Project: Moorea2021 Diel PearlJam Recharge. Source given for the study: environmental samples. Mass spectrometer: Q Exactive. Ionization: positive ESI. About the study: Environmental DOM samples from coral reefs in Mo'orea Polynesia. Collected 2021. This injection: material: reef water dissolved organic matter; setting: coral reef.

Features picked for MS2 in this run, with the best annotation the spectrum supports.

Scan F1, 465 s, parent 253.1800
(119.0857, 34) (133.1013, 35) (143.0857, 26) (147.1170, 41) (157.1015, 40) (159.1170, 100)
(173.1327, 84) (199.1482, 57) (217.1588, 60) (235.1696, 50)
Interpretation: Composition C15H25O3+; not identified further.
Fragment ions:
- 119.0857: C9H11+ (C6H14O3 lost)
- 133.1013: C10H13+ (C5H12O3 lost)
- 147.1170: C11H15+ (C4H10O3 lost)
- 157.1015: C12H13+ (C3H12O3 lost)
- 159.1170: C12H15+ (C3H10O3 lost)
- 173.1327: C13H17+ (C2H8O3 lost)
- 199.1482: C15H19+ (3 H2O lost)
- 217.1588: C15H21O+ (2 H2O lost)
- 235.1696: C15H23O2+ (H2O lost)

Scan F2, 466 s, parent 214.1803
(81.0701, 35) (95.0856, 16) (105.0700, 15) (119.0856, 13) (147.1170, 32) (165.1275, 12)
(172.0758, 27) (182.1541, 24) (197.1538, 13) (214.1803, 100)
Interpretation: C12H24NO2+; most likely C12H23NO2 as [M+H]+. No structure assigned.
Fragment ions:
- 81.0701: C6H9+ (C6H15NO2 lost)
- 95.0856: C7H11+ (C5H13NO2 lost)
- 105.0700: C8H9+ (C4H15NO2 lost)
- 119.0856: C9H11+ (C3H13NO2 lost)
- 147.1170: C11H15+ (CH9NO2 lost)
- 165.1275: C11H17O+ (CH7NO lost)
- 182.1541: C11H20NO+ (CH4O lost)
- 197.1538: C12H21O2+ (NH3 lost)
- 214.1803: C12H24NO2+ (precursor)

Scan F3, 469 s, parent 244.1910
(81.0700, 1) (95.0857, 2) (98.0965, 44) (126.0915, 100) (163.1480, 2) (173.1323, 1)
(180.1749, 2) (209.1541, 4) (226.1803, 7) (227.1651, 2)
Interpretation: Composition C13H26NO3+; not identified further.
Fragment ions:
- 98.0965: C6H12N+ (C7H14O3 lost)
- 126.0915: C7H12NO+ (C6H14O2 lost)
- 209.1541: C13H21O2+ (H2O + NH3 lost)
- 226.1803: C13H24NO2+ (H2O lost)

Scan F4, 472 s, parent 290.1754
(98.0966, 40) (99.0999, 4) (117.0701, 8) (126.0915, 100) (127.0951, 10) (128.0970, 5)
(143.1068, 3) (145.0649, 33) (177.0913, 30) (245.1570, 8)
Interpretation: Composition C17H24NO3+; not identified further.
Fragment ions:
- 98.0966: C6H12N+ (C11H12O3 lost)
- 117.0701: C9H9+ (C8H15NO3 lost)
- 126.0915: C7H12NO+ (C10H12O2 lost)
- 145.0649: C10H9O+ (C7H15NO2 lost)
- 177.0913: C11H13O2+ (C6H11NO lost)

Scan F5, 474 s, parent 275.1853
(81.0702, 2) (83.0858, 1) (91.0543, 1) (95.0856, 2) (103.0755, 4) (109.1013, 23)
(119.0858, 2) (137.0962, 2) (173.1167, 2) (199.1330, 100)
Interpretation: C14H27O5+; most likely C14H26O5 as [M+H]+. No structure assigned. Likely class: Fatty Acyls.
Fragment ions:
- 103.0755: C5H11O2+ (C9H16O3 lost)
- 109.1013: C8H13+ (C6H14O5 lost)
- 199.1330: C11H19O3+ (C3H8O2 lost)

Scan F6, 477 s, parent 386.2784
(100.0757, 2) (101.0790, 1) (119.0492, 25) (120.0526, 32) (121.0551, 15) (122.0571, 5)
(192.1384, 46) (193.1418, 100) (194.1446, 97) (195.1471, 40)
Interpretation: No confident match or formula.

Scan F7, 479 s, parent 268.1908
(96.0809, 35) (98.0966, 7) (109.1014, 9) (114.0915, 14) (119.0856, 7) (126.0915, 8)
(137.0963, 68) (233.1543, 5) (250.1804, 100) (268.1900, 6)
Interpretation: Composition C15H26NO3+; not identified further.
Candidates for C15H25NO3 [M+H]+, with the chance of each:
- 2-[1-[(2-oxoazepan-1-yl)methyl]cyclohexyl]acetic acid, O=C(O)CC1(CN2CCCCCC2=O)CCCCC1: 28%
- something else: 72%
Fragment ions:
- 96.0809: C6H10N+ (C9H16O3 lost)
- 98.0966: C6H12N+ (C9H14O3 lost)
- 109.1014: C8H13+ (C7H13NO3 lost)
- 114.0915: C6H12NO+ (C9H14O2 lost)
- 119.0856: C9H11+ (C6H15NO3 lost)
- 126.0915: C7H12NO+ (C8H14O2 lost)
- 137.0963: C9H13O+ (C6H13NO2 lost)
- 233.1543: C15H21O2+ (H2O + NH3 lost)
- 250.1804: C15H24NO2+ (H2O lost)
- 268.1900: C15H26NO3+ (precursor)

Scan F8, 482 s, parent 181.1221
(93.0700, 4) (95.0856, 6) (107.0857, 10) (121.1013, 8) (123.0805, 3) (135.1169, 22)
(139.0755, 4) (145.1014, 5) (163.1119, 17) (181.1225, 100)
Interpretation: Level 2: Dihydroactinidiolide | C11H16O2 | [M+H]+ | CC1(C)CCCC2(C)OC(=O)C=C12. (Benzofurans).
Fragment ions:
- 93.0700: C7H9+ (C4H8O2 lost)
- 95.0856: C7H11+ (C4H6O2 lost)
- 107.0857: C8H11+ (C3H6O2 lost)
- 121.1013: C9H13+ (C2H4O2 lost)
- 123.0805: C8H11O+ (C3H6O lost)
- 135.1169: C10H15+ (CH2O2 lost)
- 139.0755: C8H11O2+ (C3H6 lost)
- 145.1014: C11H13+ (2 H2O lost)
- 163.1119: C11H15O+ (H2O lost)
- 181.1225: C11H17O2+ (precursor)

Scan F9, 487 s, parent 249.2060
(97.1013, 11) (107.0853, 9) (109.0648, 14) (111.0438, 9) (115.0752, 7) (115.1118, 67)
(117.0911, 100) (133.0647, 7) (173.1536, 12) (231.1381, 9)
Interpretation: C13H29O4+; most likely C13H28O4 as [M+H]+. No structure assigned. Likely class: Organooxygen compounds.
Fragment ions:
- 97.1013: C7H13+ (C6H16O4 lost)
- 107.0853: C8H11+ (C5H18O4 lost)
- 109.0648: C7H9O+ (C6H20O3 lost)
- 115.0752: C6H11O2+ (C7H18O2 lost)
- 115.1118: C7H15O+ (C6H14O3 lost)
- 117.0911: C6H13O2+ (C7H16O2 lost)
- 173.1536: C10H21O2+ (C3H8O2 lost)

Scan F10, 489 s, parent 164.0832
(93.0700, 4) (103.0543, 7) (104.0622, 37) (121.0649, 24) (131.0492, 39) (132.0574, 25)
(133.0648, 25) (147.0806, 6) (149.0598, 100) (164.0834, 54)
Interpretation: Level 4: C10H12O2+.
Fragment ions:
- 93.0700: C7H9+ (C3H3O2 lost)
- 103.0543: C8H7+ (C2H5O2 lost)
- 104.0622: C8H8+•
- 121.0649: C8H9O+ (C2H3O lost)
- 131.0492: C9H7O+ (CH5O lost)
- 132.0574: C9H8O+•
- 133.0648: C9H9O+ (CH3O lost)
- 147.0806: C10H11O+ (HO lost)
- 149.0598: C9H9O2+ (CH3 lost)
- 164.0834: C10H12O2+ (precursor)

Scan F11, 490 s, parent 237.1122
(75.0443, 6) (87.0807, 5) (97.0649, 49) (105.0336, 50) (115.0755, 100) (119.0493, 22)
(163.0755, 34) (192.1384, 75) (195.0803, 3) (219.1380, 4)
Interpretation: C13H17O4+; most likely C13H16O4 as [M+H]+. No structure assigned. Likely class: Benzene and substituted derivatives.
Fragment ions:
- 75.0443: C3H7O2+ (C10H10O2 lost)
- 87.0807: C5H11O+ (C8H6O3 lost)
- 97.0649: C6H9O+ (C7H8O3 lost)
- 105.0336: C7H5O+ (C6H12O3 lost)
- 115.0755: C6H11O2+ (C7H6O2 lost)
- 119.0493: C8H7O+ (C5H10O3 lost)
- 163.0755: C10H11O2+ (C3H6O2 lost)

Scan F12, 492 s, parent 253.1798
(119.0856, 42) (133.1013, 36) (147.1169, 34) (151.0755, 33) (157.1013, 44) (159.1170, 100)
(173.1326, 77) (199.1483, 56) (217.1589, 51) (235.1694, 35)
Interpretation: C15H25O3+; most likely C15H24O3 as [M+H]+. No structure assigned.
Fragment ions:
- 119.0856: C9H11+ (C6H14O3 lost)
- 133.1013: C10H13+ (C5H12O3 lost)
- 147.1169: C11H15+ (C4H10O3 lost)
- 151.0755: C9H11O2+ (C6H14O lost)
- 157.1013: C12H13+ (C3H12O3 lost)
- 159.1170: C12H15+ (C3H10O3 lost)
- 173.1326: C13H17+ (C2H8O3 lost)
- 199.1483: C15H19+ (3 H2O lost)
- 217.1589: C15H21O+ (2 H2O lost)
- 235.1694: C15H23O2+ (H2O lost)
